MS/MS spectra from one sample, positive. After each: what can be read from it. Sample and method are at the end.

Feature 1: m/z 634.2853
55.055	377 [C4H7+]
83.050	999 [C5H7O+]
403.154	114
421.165	145
449.160	121
467.170	132
481.186	271
499.196	637 [C27H31O9+ (C5H13NO3 lost)]
517.206	465
617.259	149 [C32H41O12+ (NH3 lost)]
Identity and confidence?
Ion C32H44NO12+, likely [M+NH4]+ of C32H40O12; structure open. Retention 196 s.

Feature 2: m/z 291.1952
57.034	454 [C3H5O+]
67.055	487 [C5H7+]
79.055	414 [C6H7+]
81.071	504 [C6H9+]
93.071	415 [C7H9+ (C11H18O3 lost)]
119.086	446 [C9H11+ (C9H16O3 lost)]
145.102	450 [C11H13+ (C7H14O3 lost)]
147.080	423 [C10H11O+ (C8H16O2 lost)]
273.185	999 [C18H25O2+ (H2O lost)]
291.195	917 [C18H27O3+ precursor]
Identity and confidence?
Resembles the [M+H-H2O]+ spectrum of FA 18:3;O2 (m/z 293.2111); the precursor differs by -H2. (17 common, 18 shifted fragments) That gives C18H27O3+. The scaffold is a hypothesis. Retention 198 s.

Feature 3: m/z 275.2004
91.055	336 [C7H7+ (C11H20O2 lost)]
95.086	287 [C7H11+ (C11H16O2 lost)]
105.070	540 [C8H9+ (C10H18O2 lost)]
109.102	248 [C8H13+ (C10H14O2 lost)]
119.086	450 [C9H11+ (C9H16O2 lost)]
133.101	484 [C10H13+ (C8H14O2 lost)]
145.101	266 [C11H13+ (C7H14O2 lost)]
147.117	415 [C11H15+ (C7H12O2 lost)]
159.117	335 [C12H15+ (C6H12O2 lost)]
275.201	999 [C18H27O2+ precursor]
Best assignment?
Composition C18H27O2+; not identified further. Likely class: Fatty Acyls. Retention 198 s.

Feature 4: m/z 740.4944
81.071	760 [C6H9+]
83.050	825 [C5H7O+]
91.055	559 [C7H7+]
93.070	661 [C7H9+]
95.050	765 [C6H7O+]
105.070	744 [C8H9+]
107.086	999 [C8H11+]
109.065	531 [C7H9O+]
119.086	554 [C9H11+]
125.097	545 [C8H13O+]
Best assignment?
Ion C40H70NO11+, likely [M+NH4]+ of C40H66O11; structure open. Retention 198 s.

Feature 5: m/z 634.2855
55.055	307 [C4H7+]
83.050	999 [C5H7O+]
403.154	91
421.166	139
449.159	87
453.191	89 [C26H29O7+ (C6H15NO5 lost)]
467.169	92
481.184	139
499.197	372 [C27H31O9+ (C5H13NO3 lost)]
517.207	256 [C27H33O10+ (C5H11NO2 lost)]
Identity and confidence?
Ion C32H44NO12+, likely [M+NH4]+ of C32H40O12; structure open. Retention 199 s.

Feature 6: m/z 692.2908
55.055	402 [C4H7+]
83.050	999 [C5H7O+]
155.070	142 [C8H11O3+]
437.159	91
455.170	100 [C25H27O8+]
465.151	89
483.164	113
497.182	154 [C27H29O9+ (C7H17NO5 lost)]
515.191	162 [C27H31O10+ (C7H15NO4 lost)]
557.202	232 [C29H33O11+ (C5H13NO3 lost)]
What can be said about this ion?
Ion C34H46NO14+, likely [M+NH4]+ of C34H42O14; structure open. Likely class: Prenol lipids. Retention 199 s.

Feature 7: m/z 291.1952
79.055	355 [C6H7+]
81.071	568 [C6H9+]
93.070	566 [C7H9+ (C11H18O3 lost)]
107.086	382 [C8H11+ (C10H16O3 lost)]
119.086	487 [C9H11+ (C9H16O3 lost)]
121.065	371 [C8H9O+ (C10H18O2 lost)]
135.080	384 [C9H11O+ (C9H16O2 lost)]
145.101	418 [C11H13+ (C7H14O3 lost)]
273.185	713 [C18H25O2+ (H2O lost)]
291.195	999 [C18H27O3+ precursor]
Identity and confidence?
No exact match. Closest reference: FA 18:3;O2 ([M+H-H2O]+ 293.2111), shifted by -2.0157 (-H2). 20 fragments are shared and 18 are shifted. Ion formula C18H27O3+. Treat the relationship as a lead only. Retention 201 s.

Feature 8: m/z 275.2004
81.071	286 [C6H9+ (C12H18O2 lost)]
91.055	237 [C7H7+ (C11H20O2 lost)]
93.070	209 [C7H9+ (C11H18O2 lost)]
105.070	453 [C8H9+ (C10H18O2 lost)]
107.086	235 [C8H11+ (C10H16O2 lost)]
119.086	385 [C9H11+ (C9H16O2 lost)]
133.101	415 [C10H13+ (C8H14O2 lost)]
147.117	338 [C11H15+ (C7H12O2 lost)]
159.117	214 [C12H15+ (C6H12O2 lost)]
275.200	999 [C18H27O2+ precursor]
Which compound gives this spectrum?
Composition C18H27O2+; not identified further. Likely class: Fatty Acyls. Retention 201 s.

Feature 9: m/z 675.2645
55.055	368 [C4H7+]
83.050	999 [C5H7O+]
155.071	150 [C8H11O3+]
419.149	85 [C25H23O6+]
437.160	90 [C25H25O7+]
465.155	69 [C26H25O8+]
479.168	65
497.180	114
515.192	98 [C27H31O10+ (C7H12O4 lost)]
557.201	112 [C29H33O11+ (C5H10O3 lost)]
Annotation?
Ion C34H43O14+, likely [M+H]+ of C34H42O14; structure open. Retention 201 s.

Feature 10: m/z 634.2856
55.055	359 [C4H7+]
83.050	999 [C5H7O+]
421.165	54
439.175	109 [C25H27O7+ (C7H17NO5 lost)]
449.160	87
481.185	138
499.196	488 [C27H31O9+ (C5H13NO3 lost)]
517.206	315
599.249	53 [C32H39O11+ (H2O + NH3 lost)]
617.258	116
Which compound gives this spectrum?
Ion C32H44NO12+, likely [M+NH4]+ of C32H40O12; structure open. Retention 201 s.

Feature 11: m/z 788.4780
79.055	619 [C6H7+]
81.071	963 [C6H9+]
83.050	558 [C5H7O+]
91.055	734 [C7H7+]
93.071	911 [C7H9+]
95.050	999 [C6H7O+]
105.070	936 [C8H9+]
107.086	951 [C8H11+]
119.086	507 [C9H11+]
131.086	480 [C10H11+]
What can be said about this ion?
Formula only (level 4): C40H66O14, [M+NH4]+. Retention 201 s.

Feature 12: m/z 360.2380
55.055	356 [C4H7+]
57.034	387 [C3H5O+]
67.055	788 [C5H7+]
79.055	954 [C6H7+]
81.071	668 [C6H9+]
91.055	999 [C7H7+]
93.070	709 [C7H9+]
95.086	421 [C7H11+]
105.070	455 [C8H9+]
119.086	394 [C9H11+]
Best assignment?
Ion C18H34NO6+, likely [M+NH4]+ of C18H30O6; structure open. Retention 203 s.

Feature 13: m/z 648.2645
55.055	197 [C4H7+]
83.050	999 [C5H7O+]
425.159	54 [C24H25O7+]
435.143	55
453.155	59 [C25H25O8+ (C7H17NO5 lost)]
467.167	66
495.164	109
513.176	239 [C27H29O10+ (C5H13NO3 lost)]
531.185	212
631.233	59
Annotation?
Ion C32H42NO13+, likely [M+NH4]+ of C32H38O13; structure open. Retention 203 s.

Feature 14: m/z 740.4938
81.071	624 [C6H9+]
83.050	483
91.055	480 [C7H7+]
93.070	657 [C7H9+]
95.050	638
105.070	799 [C8H9+]
107.086	999 [C8H11+]
125.096	655
131.086	507 [C10H11+]
133.101	483 [C10H13+]
Which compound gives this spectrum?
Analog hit: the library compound | CC(CCC(O)C(C)(C)O)C1CCC2(C)C3CCC4C(C)(C(=O)OC5OC(CO)C(O)C(O)C5O)C(O)CC(O)C45CC35CCC12C | [M+NH4]+ | delta +54.0470 | +C4H6. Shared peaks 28, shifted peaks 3. Formula C40H66O11, [M+NH4]+. The formula is firmer than the structure. Retention 204 s.

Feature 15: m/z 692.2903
55.055	337 [C4H7+]
83.050	999 [C5H7O+]
155.070	306 [C8H11O3+]
419.150	135
465.154	137
483.163	126
497.181	202 [C27H29O9+ (C7H17NO5 lost)]
515.191	281 [C27H31O10+ (C7H15NO4 lost)]
557.201	359 [C29H33O11+ (C5H13NO3 lost)]
575.212	247 [C29H35O12+ (C5H11NO2 lost)]
Annotation?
Ion C34H46NO14+, likely [M+NH4]+ of C34H42O14; structure open. Likely class: Prenol lipids. Retention 205 s.

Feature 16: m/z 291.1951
57.034	610 [C3H5O+]
81.070	497 [C6H9+]
93.070	540 [C7H9+ (C11H18O3 lost)]
105.070	517 [C8H9+ (C10H18O3 lost)]
109.065	584 [C7H9O+ (C11H18O2 lost)]
131.086	497 [C10H11+ (C8H16O3 lost)]
135.081	726 [C9H11O+ (C9H16O2 lost)]
145.101	543 [C11H13+ (C7H14O3 lost)]
273.185	838 [C18H25O2+ (H2O lost)]
291.195	999 [C18H27O3+ precursor]
Which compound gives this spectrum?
Composition C18H27O3+; not identified further. Retention 205 s.

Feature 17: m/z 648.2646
55.055	264 [C4H7+]
83.050	999 [C5H7O+]
95.050	26
201.091	29
389.125	181 [C20H21O8+]
467.168	29
495.162	82
513.173	110
531.184	86
613.229	26
What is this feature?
Ion C32H42NO13+, likely [M+NH4]+ of C32H38O13; structure open. Retention 206 s.

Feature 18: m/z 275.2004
91.055	240 [C7H7+ (C11H20O2 lost)]
95.086	249 [C7H11+ (C11H16O2 lost)]
105.070	491 [C8H9+ (C10H18O2 lost)]
119.086	441 [C9H11+ (C9H16O2 lost)]
133.101	346 [C10H13+ (C8H14O2 lost)]
145.101	248 [C11H13+ (C7H14O2 lost)]
147.117	385 [C11H15+ (C7H12O2 lost)]
159.117	243 [C12H15+ (C6H12O2 lost)]
257.190	269 [C18H25O+ (H2O lost)]
275.201	999 [C18H27O2+ precursor]
Annotation?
Composition C18H27O2+; not identified further. Likely class: Fatty Acyls. Retention 206 s.

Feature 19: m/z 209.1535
71.050	746 [C4H7O+ (C9H14O lost)]
93.070	624 [C7H9+ (C6H12O2 lost)]
99.044	999 [C5H7O2+ (C8H14 lost)]
99.081	546 [C6H11O+ (C7H10O lost)]
125.096	513 [C8H13O+ (C5H8O lost)]
133.101	803 [C10H13+ (C3H8O2 lost)]
151.112	545 [C10H15O+ (C3H6O lost)]
153.091	578 [C9H13O2+ (C4H8 lost)]
185.964	624
209.154	526 [C13H21O2+ precursor]
What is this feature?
Composition C13H21O2+; not identified further. Retention 206 s.

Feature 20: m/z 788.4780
79.055	819 [C6H7+]
81.071	999 [C6H9+]
91.055	919 [C7H7+]
93.071	806 [C7H9+]
95.050	983 [C6H7O+]
95.086	559 [C7H11+]
105.070	955 [C8H9+]
107.086	911 [C8H11+]
131.086	612 [C10H11+]
133.101	596 [C10H13+]
What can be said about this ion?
C40H70NO14+ fits the precursor and fragments; [M+NH4]+ of C40H66O14. Structure not assigned. Retention 207 s.

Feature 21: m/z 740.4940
81.071	796 [C6H9+]
83.050	708
93.070	697 [C7H9+]
95.050	605
95.086	510 [C7H11+]
105.070	750 [C8H9+]
107.086	999 [C8H11+]
119.086	554 [C9H11+]
125.096	692
133.101	617 [C10H13+]
What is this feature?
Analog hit: a known compound | CC(CCC(O)C(C)(C)O)C1CCC2(C)C3CCC4C(C)(C(=O)OC5OC(CO)C(O)C(O)C5O)C(O)CC(O)C45CC35CCC12C | [M+NH4]+ | delta +54.0470 | +C4H6. 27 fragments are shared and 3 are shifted. Ion C40H70NO11+, neutral C40H66O11. Treat the relationship as a lead only. Retention 207 s.

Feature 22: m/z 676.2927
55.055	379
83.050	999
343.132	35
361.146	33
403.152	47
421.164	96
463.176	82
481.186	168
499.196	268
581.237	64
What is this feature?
Unassigned. Retention 207 s.

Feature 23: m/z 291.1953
79.055	492 [C6H7+]
81.071	592 [C6H9+]
91.055	335 [C7H7+]
93.071	441 [C7H9+ (C11H18O3 lost)]
107.086	338 [C8H11+ (C10H16O3 lost)]
109.065	516 [C7H9O+ (C11H18O2 lost)]
119.086	481 [C9H11+ (C9H16O3 lost)]
135.080	541 [C9H11O+ (C9H16O2 lost)]
273.185	615 [C18H25O2+ (H2O lost)]
291.195	999 [C18H27O3+ precursor]
What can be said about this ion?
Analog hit: FA 18:3;O2 | [M+H-H2O]+ | delta -2.0157 | -H2. 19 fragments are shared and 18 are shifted. Ion formula C18H27O3+. The scaffold is a hypothesis. Retention 207 s.

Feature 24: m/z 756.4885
79.055	614 [C6H7+]
81.071	926 [C6H9+]
91.055	576 [C7H7+]
93.070	851 [C7H9+]
95.050	761 [C6H7O+]
105.070	899 [C8H9+]
107.086	999 [C8H11+]
119.086	612 [C9H11+]
125.096	646
133.101	647 [C10H13+]
Which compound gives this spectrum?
Level 3: related to the [M+NH4]+ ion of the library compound, CC(CC(O)C(O)C(C)(C)O)C1CCC2(C)C3CCC4C(C)(C(=O)OC5OC(CO)C(O)C(O)C5O)C(O)CC(O)C45CC35CCC12C, with +C4H6 (+54.0470 Da). (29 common, 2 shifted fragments) Likely C40H66O12, observed as [M+NH4]+. Treat the relationship as a lead only. Retention 208 s.

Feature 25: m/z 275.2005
81.071	293 [C6H9+ (C12H18O2 lost)]
105.070	471 [C8H9+ (C10H18O2 lost)]
109.102	294 [C8H13+ (C10H14O2 lost)]
119.086	369 [C9H11+ (C9H16O2 lost)]
133.101	421 [C10H13+ (C8H14O2 lost)]
145.101	275 [C11H13+ (C7H14O2 lost)]
147.117	355 [C11H15+ (C7H12O2 lost)]
159.117	336 [C12H15+ (C6H12O2 lost)]
257.190	296 [C18H25O+ (H2O lost)]
275.201	999 [C18H27O2+ precursor]
Identity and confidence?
Composition C18H27O2+; not identified further. Likely class: Fatty Acyls. Retention 208 s.

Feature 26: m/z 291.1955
79.055	435 [C6H7+]
81.071	580 [C6H9+]
93.070	525 [C7H9+ (C11H18O3 lost)]
105.070	438 [C8H9+ (C10H18O3 lost)]
107.086	435 [C8H11+ (C10H16O3 lost)]
119.086	420 [C9H11+ (C9H16O3 lost)]
131.086	502 [C10H11+ (C8H16O3 lost)]
145.101	397 [C11H13+ (C7H14O3 lost)]
273.185	943 [C18H25O2+ (H2O lost)]
291.195	999 [C18H27O3+ precursor]
What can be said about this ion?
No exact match. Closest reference: FA 18:3;O2 ([M+H-H2O]+ 293.2111), shifted by -2.0157 (-H2). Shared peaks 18, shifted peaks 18. That gives C18H27O3+. The formula is firmer than the structure. Retention 210 s.

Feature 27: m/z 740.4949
81.071	669 [C6H9+]
93.071	808 [C7H9+]
95.050	500
105.070	725 [C8H9+]
107.086	999 [C8H11+]
109.065	519
119.086	570 [C9H11+]
125.096	539
133.101	552 [C10H13+]
145.102	458 [C11H13+]
What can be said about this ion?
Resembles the [M+NH4]+ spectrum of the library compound (CC(CCC(O)C(C)(C)O)C1CCC2(C)C3CCC4C(C)(C(=O)OC5OC(CO)C(O)C(O)C5O)C(O)CC(O)C45CC35CCC12C, m/z 686.4474); the precursor differs by +C4H6. (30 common, 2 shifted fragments) That gives C40H66O11 ([M+NH4]+). Treat the relationship as a lead only. Retention 210 s.

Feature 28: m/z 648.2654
55.055	170 [C4H7+]
83.050	999 [C5H7O+]
389.123	156 [C20H21O8+]
435.147	43
449.145	78 [C22H25O10+ (C10H17NO3 lost)]
495.163	69
513.175	116 [C27H29O10+ (C5H13NO3 lost)]
531.187	183 [C27H31O11+ (C5H11NO2 lost)]
613.230	56 [C32H37O12+ (H2O + NH3 lost)]
648.260	62 [C32H42NO13+ precursor]
Annotation?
Ion C32H42NO13+, likely [M+NH4]+ of C32H38O13; structure open. Retention 210 s.

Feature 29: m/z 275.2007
95.086	261 [C7H11+ (C11H16O2 lost)]
105.070	552 [C8H9+ (C10H18O2 lost)]
119.086	454 [C9H11+ (C9H16O2 lost)]
133.101	398 [C10H13+ (C8H14O2 lost)]
145.101	304 [C11H13+ (C7H14O2 lost)]
147.117	356 [C11H15+ (C7H12O2 lost)]
159.117	263 [C12H15+ (C6H12O2 lost)]
199.148	261 [C15H19+ (C3H8O2 lost)]
257.190	267 [C18H25O+ (H2O lost)]
275.201	999 [C18H27O2+ precursor]
Identity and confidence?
Composition C18H27O2+; not identified further. Likely class: Fatty Acyls. Retention 211 s.

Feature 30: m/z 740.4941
81.071	729 [C6H9+]
83.050	541
93.070	760 [C7H9+]
95.050	596
95.086	545 [C7H11+]
105.070	737 [C8H9+]
107.086	999 [C8H11+]
119.086	639 [C9H11+]
125.096	609 [C8H13O+]
133.101	579 [C10H13+]
Best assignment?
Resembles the [M+NH4]+ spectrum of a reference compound (CC1(C)CCC2(C(=O)OC3OC(CO)C(O)C(O)C3O)CCC3(C)C(=CCC4C5(C)CC(O)C(O)C(C)(C)C5C(O)CC43C)C2C1O, m/z 684.4317); the precursor differs by +C4H8. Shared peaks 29, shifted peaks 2. Likely C40H66O11, observed as [M+NH4]+. The scaffold is a hypothesis. Retention 212 s.

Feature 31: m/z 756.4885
79.055	616 [C6H7+]
81.071	872 [C6H9+]
91.055	722 [C7H7+]
93.070	885 [C7H9+]
95.050	657 [C6H7O+]
105.070	883 [C8H9+]
107.086	999 [C8H11+]
119.086	623 [C9H11+]
125.096	515
133.101	543 [C10H13+]
Which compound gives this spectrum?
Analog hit: a known compound | CC(CC(O)C(O)C(C)(C)O)C1CCC2(C)C3CCC4C(C)(C(=O)OC5OC(CO)C(O)C(O)C5O)C(O)CC(O)C45CC35CCC12C | [M+NH4]+ | delta +54.0470 | +C4H6. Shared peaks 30, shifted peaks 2. So [M+NH4]+ of C40H66O12. The scaffold is a hypothesis. Retention 213 s.

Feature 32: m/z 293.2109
79.055	430 [C6H7+]
81.071	540 [C6H9+]
93.071	425 [C7H9+]
95.050	414 [C6H7O+ (C12H22O2 lost)]
105.070	466 [C8H9+ (C10H20O3 lost)]
107.086	607 [C8H11+ (C10H18O3 lost)]
127.112	516 [C8H15O+ (C10H14O2 lost)]
149.096	426 [C10H13O+ (C8H16O2 lost)]
275.200	999 [C18H27O2+ (H2O lost)]
293.211	539 [C18H29O3+ precursor]
Which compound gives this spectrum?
Composition C18H29O3+; not identified further. Likely class: Fatty Acyls. Retention 213 s.

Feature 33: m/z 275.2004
91.055	228 [C7H7+ (C11H20O2 lost)]
93.070	235 [C7H9+ (C11H18O2 lost)]
95.086	245 [C7H11+ (C11H16O2 lost)]
105.070	492 [C8H9+ (C10H18O2 lost)]
109.102	239 [C8H13+ (C10H14O2 lost)]
119.086	430 [C9H11+ (C9H16O2 lost)]
133.101	364 [C10H13+ (C8H14O2 lost)]
147.117	370 [C11H15+ (C7H12O2 lost)]
257.190	227 [C18H25O+ (H2O lost)]
275.201	999 [C18H27O2+ precursor]
Best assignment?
Composition C18H27O2+; not identified further. Likely class: Fatty Acyls. Retention 213 s.

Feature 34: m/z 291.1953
81.071	491 [C6H9+]
93.071	529 [C7H9+ (C11H18O3 lost)]
95.050	368 [C6H7O+ (C12H20O2 lost)]
105.071	454 [C8H9+ (C10H18O3 lost)]
107.086	562 [C8H11+ (C10H16O3 lost)]
119.086	412 [C9H11+ (C9H16O3 lost)]
131.086	421 [C10H11+ (C8H16O3 lost)]
145.101	369 [C11H13+ (C7H14O3 lost)]
273.186	705 [C18H25O2+ (H2O lost)]
291.196	999 [C18H27O3+ precursor]
Best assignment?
Composition C18H27O3+; not identified further. Retention 214 s.

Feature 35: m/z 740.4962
81.070	721 [C6H9+]
93.070	784 [C7H9+]
95.049	582
105.070	813 [C8H9+]
107.086	999 [C8H11+]
119.086	596 [C9H11+]
125.096	584 [C8H13O+]
131.085	523 [C10H11+]
133.101	518 [C10H13+]
145.101	515 [C11H13+]
Identity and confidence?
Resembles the [M+NH4]+ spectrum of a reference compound (CC1(C)CCC2(C(=O)OC3OC(CO)C(O)C(O)C3O)CCC3(C)C(=CCC4C5(C)CC(O)C(O)C(C)(C)C5C(O)CC43C)C2C1O, m/z 684.4317); the precursor differs by +C4H8. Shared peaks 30, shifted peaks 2. Formula C40H66O11, [M+NH4]+. Treat the relationship as a lead only. Retention 214 s.

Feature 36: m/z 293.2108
71.050	490 [C4H7O+]
81.071	579 [C6H9+]
93.070	524 [C7H9+]
105.070	470 [C8H9+ (C10H20O3 lost)]
107.086	999 [C8H11+ (C10H18O3 lost)]
119.086	455 [C9H11+ (C9H18O3 lost)]
127.112	591 [C8H15O+ (C10H14O2 lost)]
133.101	455 [C10H13+ (C8H16O3 lost)]
275.200	972 [C18H27O2+ (H2O lost)]
293.210	439 [C18H29O3+ precursor]
What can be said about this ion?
Composition C18H29O3+; not identified further. Retention 216 s.

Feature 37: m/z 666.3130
55.055	367 [C4H7+]
83.050	999 [C5H7O+]
127.075	220 [C7H11O2+]
155.071	375 [C8H11O3+]
173.097	191 [C12H13O+]
189.092	139 [C12H13O2+]
201.091	151 [C13H13O2+]
215.108	231 [C14H15O2+]
401.197	178 [C23H29O6+]
501.250	592 [C28H37O8+ (C5H11NO5 lost)]
Annotation?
Ion C33H48NO13+, likely [M+NH4]+ of C33H44O13; structure open. Retention 217 s.

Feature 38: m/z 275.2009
81.071	265 [C6H9+ (C12H18O2 lost)]
95.086	269 [C7H11+ (C11H16O2 lost)]
105.070	462 [C8H9+ (C10H18O2 lost)]
107.086	270 [C8H11+ (C10H16O2 lost)]
109.102	294 [C8H13+ (C10H14O2 lost)]
119.086	388 [C9H11+ (C9H16O2 lost)]
133.102	326 [C10H13+ (C8H14O2 lost)]
147.117	411 [C11H15+ (C7H12O2 lost)]
257.191	294 [C18H25O+ (H2O lost)]
275.201	999 [C18H27O2+ precursor]
Which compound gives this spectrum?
Composition C18H27O2+; not identified further. Likely class: Fatty Acyls. Retention 218 s.

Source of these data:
Sample origin: Astrotrichilia valiandra
Mass spectrometer: Q Exactive
Extract: ethyl acetate (100%)
Method: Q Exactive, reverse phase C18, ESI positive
Material: leaves
Dataset: sdiv ecometabolomics toydataset
Repository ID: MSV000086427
